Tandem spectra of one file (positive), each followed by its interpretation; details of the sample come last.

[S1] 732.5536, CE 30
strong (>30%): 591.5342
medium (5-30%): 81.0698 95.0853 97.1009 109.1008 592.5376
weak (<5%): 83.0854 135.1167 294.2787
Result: [M+H]+ of PE 35:1, C40H78NO8P (rule-based lipid annotation). Sum composition; the individual chains are not resolved. Observed at 923 s.
Annotated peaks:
  591.5342 C38H71O4+
  109.1008 C8H13+
  97.1009 C7H13+
  95.0853 C7H11+
  83.0854 C6H11+
  81.0698 C6H9+

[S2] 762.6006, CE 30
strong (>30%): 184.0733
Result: Ion C42H85NO8P+, likely [M+H]+ of C42H84NO8P; structure open. Likely class: Glycerophospholipids. (p = 1.00). Observed at 921 s.
Annotated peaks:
  184.0733 C5H15NO4P+

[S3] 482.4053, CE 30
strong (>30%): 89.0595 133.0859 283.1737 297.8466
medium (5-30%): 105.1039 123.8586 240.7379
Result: Ion C25H56NO7+, likely [M+NH4]+ of C25H52O7; structure open. Likely class: Organooxygen compounds. (p = 0.95). Observed at 922 s.
Candidates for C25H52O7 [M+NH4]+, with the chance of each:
  CCCCCCCCCCCCCOCCOCCOCCOCCOCCOCCO 30%
  CCCCCCCCCCCC(C)OCCOCCOCCOCCOCCOCCO (in silico) 4%
  CC(C)CCCCCCCCCCOCCOCCOCCOCCOCCOCCO 3%
  none of these 63%
Annotated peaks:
  283.1737 C12H27O7+

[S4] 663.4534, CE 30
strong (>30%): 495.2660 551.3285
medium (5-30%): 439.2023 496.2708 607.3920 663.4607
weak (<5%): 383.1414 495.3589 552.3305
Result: Neutral formula C42H63O4P ([M+H]+); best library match Tris(2,4-di-tert-butylphenyl)phosphate, SMILES CC(C)(C)c1ccc(OP(=O)(Oc2ccc(C(C)(C)C)cc2C(C)(C)C)Oc2ccc(C(C)(C)C)cc2C(C)(C)C)c(C(C)(C)C)c1. Belongs to Organic acids and derivatives / Organic phosphoric acids and derivatives. Observed at 925 s.
Annotated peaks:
  551.3285 C34H48O4P+
  495.2660 C30H40O4P+
  439.2023 C26H32O4P+

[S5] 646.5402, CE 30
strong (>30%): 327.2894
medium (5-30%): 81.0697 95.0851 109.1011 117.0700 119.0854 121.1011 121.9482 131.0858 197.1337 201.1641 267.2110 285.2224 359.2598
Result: Ion C40H72NO5+, likely [M+NH4]+ of C40H68O5; structure open. Likely class: Glycerolipids. (p = 0.97). Observed at 920 s.
Annotated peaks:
  327.2894 C20H39O3+
  267.2110 C20H27+
  201.1641 C15H21+
  131.0858 C10H11+
  121.1011 C9H13+
  119.0854 C9H11+
  117.0700 C9H9+
  109.1011 C8H13+
  95.0851 C7H11+
  81.0697 C6H9+

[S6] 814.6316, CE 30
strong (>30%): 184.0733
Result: Ion C46H89NO8P+, likely [M+H]+ of C46H88NO8P; structure open. Likely class: Glycerophospholipids. (p = 1.00). Observed at 926 s.
Annotated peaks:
  184.0733 C5H15NO4P+

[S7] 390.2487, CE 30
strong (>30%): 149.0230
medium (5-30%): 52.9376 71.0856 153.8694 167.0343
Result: Unassigned. Observed at 922 s.

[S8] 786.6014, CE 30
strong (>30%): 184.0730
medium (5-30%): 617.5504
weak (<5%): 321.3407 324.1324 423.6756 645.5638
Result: Fragments are those of a phosphatidylcholine. Mass fits PC 36:2, C44H84NO8P, as [M+H]+. Observed at 923 s.
Annotated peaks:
  617.5504 C40H73O4+
  184.0730 C5H15NO4P+

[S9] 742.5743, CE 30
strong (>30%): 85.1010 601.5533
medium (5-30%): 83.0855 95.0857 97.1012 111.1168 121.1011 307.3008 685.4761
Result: The ion is C42H81NO7P+. Likely class: Glycerophospholipids. (p = 0.97). Observed at 921 s.
Annotated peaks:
  601.5533 C40H73O3+
  121.1011 C9H13+
  111.1168 C8H15+
  97.1012 C7H13+
  95.0857 C7H11+
  85.1010 C6H13+
  83.0855 C6H11+

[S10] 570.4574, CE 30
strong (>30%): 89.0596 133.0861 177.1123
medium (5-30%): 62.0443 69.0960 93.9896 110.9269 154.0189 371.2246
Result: Ion C29H64NO9+, likely [M+NH4]+ of C29H60O9; structure open. Likely class: Organooxygen compounds. (p = 0.92). Observed at 922 s.
Candidates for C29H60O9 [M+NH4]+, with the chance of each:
  CCCCCCCCCCCC(C)OCCOCCOCCOCCOCCOCCOCCOCCO 26%
  CCCCCCCCCCCCCOCCOCCOCCOCCOCCOCCOCCOCCO 14%
  CCCCCCCCCCC(CC)OCCOCCOCCOCCOCCOCCOCCOCCO (in silico) 4%
  CCCCCCC(CCCCCC)OCCOCCOCCOCCOCCOCCOCCOCCO (in silico) 3%
  none of these 53%
Annotated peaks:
  177.1123 C8H17O4+
  133.0861 C6H13O3+
  89.0596 C4H9O2+

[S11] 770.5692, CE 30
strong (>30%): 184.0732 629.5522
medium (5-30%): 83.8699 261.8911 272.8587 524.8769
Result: The ion is C43H81NO8P+. Likely class: Glycerophospholipids. (p = 0.95). Observed at 922 s.
Annotated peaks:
  184.0732 C5H15NO4P+

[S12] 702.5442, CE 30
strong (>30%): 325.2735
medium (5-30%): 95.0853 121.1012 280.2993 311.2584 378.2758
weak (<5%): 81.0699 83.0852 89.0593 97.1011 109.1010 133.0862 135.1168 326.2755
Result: The ion is C39H77NO7P+. Likely class: Glycerophospholipids. (p = 0.97). Observed at 920 s.
Annotated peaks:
  378.2758 C19H41NO4P+
  325.2735 C20H37O3+
  311.2584 C19H35O3+
  280.2993 C19H38N+
  121.1012 C9H13+
  95.0853 C7H11+
  83.0852 C6H11+
  81.0699 C6H9+

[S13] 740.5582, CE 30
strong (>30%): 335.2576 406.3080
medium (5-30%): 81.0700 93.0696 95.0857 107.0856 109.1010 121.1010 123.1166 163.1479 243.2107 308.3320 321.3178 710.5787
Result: The ion is C42H79NO7P+. Likely class: Glycerophospholipids. (p = 0.99). Observed at 926 s.
Annotated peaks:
  406.3080 C21H45NO4P+
  335.2576 C21H35O3+
  243.2107 C18H27+
  163.1479 C12H19+
  123.1166 C9H15+
  121.1010 C9H13+
  109.1010 C8H13+
  107.0856 C8H11+
  95.0857 C7H11+
  93.0696 C7H9+
  81.0700 C6H9+

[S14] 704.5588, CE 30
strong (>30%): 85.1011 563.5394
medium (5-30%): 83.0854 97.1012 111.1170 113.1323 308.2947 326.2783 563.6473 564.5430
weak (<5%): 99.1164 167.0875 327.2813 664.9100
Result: The ion is C39H79NO7P+. Likely class: Glycerophospholipids. (p = 0.97). Observed at 920 s.
Annotated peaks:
  563.5394 C37H71O3+
  308.2947 C20H38NO+
  113.1323 C8H17+
  111.1170 C8H15+
  97.1012 C7H13+
  85.1011 C6H13+
  83.0854 C6H11+

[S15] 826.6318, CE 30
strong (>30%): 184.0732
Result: Ion C47H89NO8P+, likely [M+H]+ of C47H88NO8P; structure open. Likely class: Glycerophospholipids. (p = 0.91). Observed at 923 s.
Annotated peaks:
  184.0732 C5H15NO4P+

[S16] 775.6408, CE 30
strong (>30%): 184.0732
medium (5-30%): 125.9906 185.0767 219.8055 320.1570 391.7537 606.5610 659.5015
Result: Not annotated. Observed at 922 s.

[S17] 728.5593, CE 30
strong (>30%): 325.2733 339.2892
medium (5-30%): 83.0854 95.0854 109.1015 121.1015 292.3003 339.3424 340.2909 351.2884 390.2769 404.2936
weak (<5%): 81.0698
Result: Ion C41H79NO7P+, likely [M+H]+ of C41H78NO7P; structure open. Likely class: Glycerophospholipids. (p = 0.98). Observed at 920 s.
Annotated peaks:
  390.2769 C20H41NO4P+
  351.2884 C22H39O3+
  339.2892 C21H39O3+
  325.2733 C20H37O3+
  292.3003 C20H38N+
  121.1015 C9H13+
  109.1015 C8H13+
  95.0854 C7H11+
  83.0854 C6H11+
  81.0698 C6H9+

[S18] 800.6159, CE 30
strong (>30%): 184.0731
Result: The ion is C45H87NO8P+. Likely class: Glycerophospholipids. (p = 1.00). Observed at 924 s.
Annotated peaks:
  184.0731 C5H15NO4P+

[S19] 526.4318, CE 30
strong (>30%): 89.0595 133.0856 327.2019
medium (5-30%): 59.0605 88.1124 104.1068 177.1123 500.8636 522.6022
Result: The ion is C27H60NO8+. Likely class: Organooxygen compounds. (p = 0.99). Observed at 925 s.

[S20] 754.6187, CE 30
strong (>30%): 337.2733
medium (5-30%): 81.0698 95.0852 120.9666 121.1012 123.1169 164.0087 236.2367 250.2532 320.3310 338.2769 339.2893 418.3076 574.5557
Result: Ion C44H84NO8+, likely [M+H]+ of C44H83NO8; structure open. Likely class: Sphingolipids. (p = 0.98). Observed at 925 s.
Annotated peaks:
  574.5557 C38H72NO2+
  339.2893 C21H39O3+
  337.2733 C21H37O3+
  320.3310 C22H42N+
  250.2532 C17H32N+
  236.2367 C16H30N+
  123.1169 C9H15+
  121.1012 C9H13+
  95.0852 C7H11+
  81.0698 C6H9+

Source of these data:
Sample origin: Caenorhabditis elegans
Mass spectrometer: Thermo Orbitrap ID-X Tribrid
Study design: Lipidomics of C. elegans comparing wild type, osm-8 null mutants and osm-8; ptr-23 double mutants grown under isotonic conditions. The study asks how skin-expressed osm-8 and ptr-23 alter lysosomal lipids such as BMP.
Time: day 1 adult
Genotype: wild type
Medium: NGM plates with OP50, 51 mM NaCl
Material: whole worms (day 1 adults)
Method: positive mode lipidomics, C18
Title: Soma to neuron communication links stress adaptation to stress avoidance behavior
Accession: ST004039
